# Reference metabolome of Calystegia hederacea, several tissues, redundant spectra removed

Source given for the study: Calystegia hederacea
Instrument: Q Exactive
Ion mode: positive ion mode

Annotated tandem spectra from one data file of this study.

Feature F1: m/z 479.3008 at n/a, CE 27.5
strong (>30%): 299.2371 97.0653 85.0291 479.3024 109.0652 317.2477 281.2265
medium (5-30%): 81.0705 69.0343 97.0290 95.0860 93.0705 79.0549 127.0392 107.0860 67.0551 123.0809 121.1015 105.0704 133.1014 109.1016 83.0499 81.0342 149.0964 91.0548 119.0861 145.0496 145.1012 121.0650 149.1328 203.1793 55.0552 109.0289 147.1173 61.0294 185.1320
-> Assigned ions: 317.2477 C21H33O2+, 299.2371 C21H31O+, 281.2265 C21H29+, 109.0652 C7H9O+, 97.0653 C6H9O+, 85.0291 C4H5O2+. Level 3: related to the [M+H]+ ion of testosterone glucoside, CC12CCC(=O)C=C1CCC1C2CCC2(C)C(OC3OC(CO)C(O)C(O)C3O)CCC12, with +C2H4 (+28.0313 Da). Ion C27H43O7+, neutral C27H42O7. The link is tentative.

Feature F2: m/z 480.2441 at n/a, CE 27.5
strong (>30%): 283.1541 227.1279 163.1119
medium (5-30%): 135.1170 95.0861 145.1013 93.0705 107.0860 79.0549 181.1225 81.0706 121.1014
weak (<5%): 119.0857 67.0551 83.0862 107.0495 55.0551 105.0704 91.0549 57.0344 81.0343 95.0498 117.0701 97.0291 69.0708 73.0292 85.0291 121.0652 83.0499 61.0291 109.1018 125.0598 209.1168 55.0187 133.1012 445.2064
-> Fragment formulas: 283.1541 C15H23O5+, 227.1279 C12H19O4+, 163.1119 C11H15O+, 135.1170 C10H15+. Likely formula C21H34O11 ([M+NH4]+, ion C21H38NO11+). Estimated probability 0.98.

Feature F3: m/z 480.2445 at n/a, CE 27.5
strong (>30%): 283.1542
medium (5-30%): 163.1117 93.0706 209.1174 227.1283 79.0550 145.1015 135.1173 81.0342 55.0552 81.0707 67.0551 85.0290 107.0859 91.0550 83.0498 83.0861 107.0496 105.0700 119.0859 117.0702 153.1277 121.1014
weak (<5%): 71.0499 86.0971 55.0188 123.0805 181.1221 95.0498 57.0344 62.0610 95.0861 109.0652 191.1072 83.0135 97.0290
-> Assigned ions: 283.1542 C15H23O5+, 209.1174 C12H17O3+, 163.1117 C11H15O+, 93.0706 C7H9+. Likely formula C21H34O11 ([M+NH4]+, ion C21H38NO11+). Estimated probability 0.96.

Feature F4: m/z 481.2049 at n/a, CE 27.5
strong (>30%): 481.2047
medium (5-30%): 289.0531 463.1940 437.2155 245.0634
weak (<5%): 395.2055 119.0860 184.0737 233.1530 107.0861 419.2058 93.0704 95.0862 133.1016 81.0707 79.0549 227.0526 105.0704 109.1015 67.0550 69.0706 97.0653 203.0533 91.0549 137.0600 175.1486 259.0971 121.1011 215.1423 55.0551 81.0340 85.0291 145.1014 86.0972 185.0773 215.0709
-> Assigned ions: 463.1940 C22H32NaO9+, 437.2155 C21H34NaO8+, 289.0531 C9H14NaO9+, 245.0634 C8H14NaO7+. Likely formula C22H34O10 ([M+Na]+, ion C22H34NaO10+). Estimated probability 0.97.

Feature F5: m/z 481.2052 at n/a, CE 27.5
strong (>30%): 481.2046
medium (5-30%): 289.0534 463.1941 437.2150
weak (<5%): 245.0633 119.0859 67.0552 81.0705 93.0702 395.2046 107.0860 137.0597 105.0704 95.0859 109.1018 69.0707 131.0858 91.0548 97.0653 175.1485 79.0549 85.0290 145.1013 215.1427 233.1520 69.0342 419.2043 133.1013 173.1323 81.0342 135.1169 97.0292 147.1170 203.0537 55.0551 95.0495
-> Fragment formulas: 463.1941 C22H32NaO9+, 437.2150 C21H34NaO8+, 289.0534 C9H14NaO9+. Likely formula C22H34O10 ([M+Na]+, ion C22H34NaO10+). Estimated probability 0.96.

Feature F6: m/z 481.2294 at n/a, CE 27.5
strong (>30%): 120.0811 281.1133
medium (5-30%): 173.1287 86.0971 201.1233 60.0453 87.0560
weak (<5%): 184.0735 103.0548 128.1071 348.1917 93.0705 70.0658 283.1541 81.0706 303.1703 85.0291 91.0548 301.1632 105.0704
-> Peaks explained: 281.1133 C13H17N2O5+, 173.1287 C8H17N2O2+, 120.0811 C8H10N+. Likely formula C22H32N4O8 ([M+H]+, ion C22H33N4O8+). Estimated probability 0.99.
Candidates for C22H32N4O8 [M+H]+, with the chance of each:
CC(C)CC(NC(=O)C(N)CO)C(=O)NC(Cc1ccccc1)C(=O)NC(CC(=O)O)C(=O)O (in silico): 0.15
CCC(C)C(NC(=O)C(N)CO)C(=O)NC(Cc1ccccc1)C(=O)NC(CC(=O)O)C(=O)O (in silico): 0.06
none of these: 0.79

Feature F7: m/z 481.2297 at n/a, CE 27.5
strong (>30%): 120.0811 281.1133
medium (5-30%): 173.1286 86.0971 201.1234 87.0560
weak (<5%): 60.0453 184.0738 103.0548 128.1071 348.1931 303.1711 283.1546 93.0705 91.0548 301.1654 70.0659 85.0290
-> Fragment formulas: 281.1133 C13H17N2O5+, 173.1286 C8H17N2O2+, 120.0811 C8H10N+. Likely formula C22H32N4O8 ([M+H]+, ion C22H33N4O8+). Estimated probability 0.99.
Candidates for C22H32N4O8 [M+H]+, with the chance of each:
CC(C)CC(NC(=O)C(N)CO)C(=O)NC(Cc1ccccc1)C(=O)NC(CC(=O)O)C(=O)O (in silico): 0.15
CCC(C)C(NC(=O)C(N)CO)C(=O)NC(Cc1ccccc1)C(=O)NC(CC(=O)O)C(=O)O (in silico): 0.06
none of these: 0.79

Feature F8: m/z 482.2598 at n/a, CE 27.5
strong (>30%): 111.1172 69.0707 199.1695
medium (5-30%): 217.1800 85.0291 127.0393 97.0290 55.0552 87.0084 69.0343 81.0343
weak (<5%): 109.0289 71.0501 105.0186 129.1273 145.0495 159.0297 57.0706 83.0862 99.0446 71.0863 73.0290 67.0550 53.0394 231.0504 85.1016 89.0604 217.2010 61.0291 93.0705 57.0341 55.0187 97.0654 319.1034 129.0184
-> Assigned ions: 217.1800 C12H25O3+, 199.1695 C12H23O2+, 111.1172 C8H15+, 69.0707 C5H9+. Likely formula C21H36O11 ([M+NH4]+, ion C21H40NO11+). Estimated probability 0.96.

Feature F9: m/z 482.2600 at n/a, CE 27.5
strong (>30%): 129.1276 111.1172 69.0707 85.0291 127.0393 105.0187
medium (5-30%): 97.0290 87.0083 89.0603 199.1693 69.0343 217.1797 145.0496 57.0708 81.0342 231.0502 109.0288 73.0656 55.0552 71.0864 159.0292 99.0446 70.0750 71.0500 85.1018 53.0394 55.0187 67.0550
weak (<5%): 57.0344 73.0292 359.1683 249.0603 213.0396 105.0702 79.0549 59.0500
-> Main product ions: 129.1276 C8H17O+, 111.1172 C8H15+, 69.0707 C5H9+. Likely formula C21H36O11 ([M+NH4]+, ion C21H40NO11+). Estimated probability 0.98.

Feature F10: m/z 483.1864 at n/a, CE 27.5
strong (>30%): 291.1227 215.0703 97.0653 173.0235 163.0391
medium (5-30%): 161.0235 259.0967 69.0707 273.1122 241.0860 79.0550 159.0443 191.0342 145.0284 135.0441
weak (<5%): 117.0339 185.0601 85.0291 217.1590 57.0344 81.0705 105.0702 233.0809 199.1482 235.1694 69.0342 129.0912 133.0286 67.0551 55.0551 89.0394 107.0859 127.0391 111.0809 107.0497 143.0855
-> Assigned ions: 291.1227 C16H19O5+, 215.0703 C13H11O3+, 97.0653 C6H9O+. Likely formula C23H30O11 ([M+H]+, ion C23H31O11+). Estimated probability 0.92.

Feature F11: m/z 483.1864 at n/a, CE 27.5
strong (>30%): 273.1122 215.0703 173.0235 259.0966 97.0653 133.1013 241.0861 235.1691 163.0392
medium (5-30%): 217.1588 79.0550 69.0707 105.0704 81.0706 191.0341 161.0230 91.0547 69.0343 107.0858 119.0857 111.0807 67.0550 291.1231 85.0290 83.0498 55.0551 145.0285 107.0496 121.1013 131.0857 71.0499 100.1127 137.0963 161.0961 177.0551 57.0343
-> Main product ions: 273.1122 C16H17O4+, 259.0966 C15H15O4+, 215.0703 C13H11O3+. Likely formula C23H30O11 ([M+H]+, ion C23H31O11+). Estimated probability 0.73.

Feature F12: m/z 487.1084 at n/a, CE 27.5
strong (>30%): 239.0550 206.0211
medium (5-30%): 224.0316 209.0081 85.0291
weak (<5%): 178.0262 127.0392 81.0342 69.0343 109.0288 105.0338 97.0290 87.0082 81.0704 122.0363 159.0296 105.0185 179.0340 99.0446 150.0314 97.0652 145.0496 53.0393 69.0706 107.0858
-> Fragment formulas: 239.0550 C11H11O6+, 209.0081 C9H5O6+, 127.0392 C6H7O3+, 85.0291 C4H5O2+. Best ion formula, uncertain: C20H23O14+. Estimated probability 0.80.

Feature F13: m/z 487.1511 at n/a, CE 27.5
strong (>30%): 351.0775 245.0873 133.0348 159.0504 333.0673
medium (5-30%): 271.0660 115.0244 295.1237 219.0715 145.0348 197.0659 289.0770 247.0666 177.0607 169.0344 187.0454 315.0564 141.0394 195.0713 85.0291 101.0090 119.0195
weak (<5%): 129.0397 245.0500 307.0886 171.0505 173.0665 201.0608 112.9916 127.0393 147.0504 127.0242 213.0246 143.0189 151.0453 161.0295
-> No confident match or formula.

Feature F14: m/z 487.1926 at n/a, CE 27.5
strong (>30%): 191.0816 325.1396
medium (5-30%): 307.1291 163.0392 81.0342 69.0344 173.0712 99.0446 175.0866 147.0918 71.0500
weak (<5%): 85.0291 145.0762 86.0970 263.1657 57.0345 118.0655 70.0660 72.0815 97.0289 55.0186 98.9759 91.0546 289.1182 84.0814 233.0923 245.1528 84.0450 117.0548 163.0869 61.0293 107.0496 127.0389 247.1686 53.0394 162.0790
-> Peaks explained: 325.1396 C15H21N2O6+, 307.1291 C15H19N2O5+, 191.0816 C10H11N2O2+. The ion is C21H31N2O11+. Estimated probability 0.94.

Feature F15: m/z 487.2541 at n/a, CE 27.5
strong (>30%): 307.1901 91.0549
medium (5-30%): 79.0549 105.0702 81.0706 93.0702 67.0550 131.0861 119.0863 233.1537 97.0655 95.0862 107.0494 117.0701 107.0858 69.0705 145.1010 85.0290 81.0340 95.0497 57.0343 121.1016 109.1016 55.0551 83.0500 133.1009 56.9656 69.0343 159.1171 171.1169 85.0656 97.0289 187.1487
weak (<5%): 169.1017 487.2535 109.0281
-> Assigned ions: 307.1901 C18H27O4+, 91.0549 C7H7+. The ion is C24H39O10+. Estimated probability 0.94.

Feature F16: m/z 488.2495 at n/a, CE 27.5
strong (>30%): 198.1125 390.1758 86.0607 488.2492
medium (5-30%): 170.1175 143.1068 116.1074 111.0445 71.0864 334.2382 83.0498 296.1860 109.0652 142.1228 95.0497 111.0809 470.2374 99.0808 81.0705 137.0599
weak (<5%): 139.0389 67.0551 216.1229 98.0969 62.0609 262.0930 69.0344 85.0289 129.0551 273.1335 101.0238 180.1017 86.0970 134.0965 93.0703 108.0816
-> Peaks explained: 390.1758 C17H28NO9+, 198.1125 C10H16NO3+, 170.1175 C9H16NO2+, 86.0607 C4H8NO+. Best ion formula, uncertain: C23H38NO10+. Estimated probability 0.87.

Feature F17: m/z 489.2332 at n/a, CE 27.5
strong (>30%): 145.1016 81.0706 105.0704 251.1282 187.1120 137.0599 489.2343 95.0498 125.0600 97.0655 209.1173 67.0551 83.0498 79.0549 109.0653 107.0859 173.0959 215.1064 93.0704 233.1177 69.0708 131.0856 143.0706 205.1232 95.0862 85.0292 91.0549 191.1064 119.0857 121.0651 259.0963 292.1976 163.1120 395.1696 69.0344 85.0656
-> Fragment formulas: 251.1282 C14H19O4+, 187.1120 C13H15O+, 145.1016 C11H13+, 137.0599 C8H9O2+, 105.0704 C8H9+, 81.0706 C6H9+. The ion is C23H37O11+. Estimated probability 0.95.

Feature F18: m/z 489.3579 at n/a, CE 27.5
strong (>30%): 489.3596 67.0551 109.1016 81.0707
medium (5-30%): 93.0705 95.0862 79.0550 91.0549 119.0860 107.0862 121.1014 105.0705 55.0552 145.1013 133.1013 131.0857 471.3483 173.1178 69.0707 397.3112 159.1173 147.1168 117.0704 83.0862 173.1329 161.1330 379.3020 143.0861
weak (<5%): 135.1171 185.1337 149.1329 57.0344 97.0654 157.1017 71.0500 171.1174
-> Fragment formulas: 109.1016 C8H13+, 81.0707 C6H9+, 67.0551 C5H7+. The ion is C30H49O5+. Estimated probability 1.00.
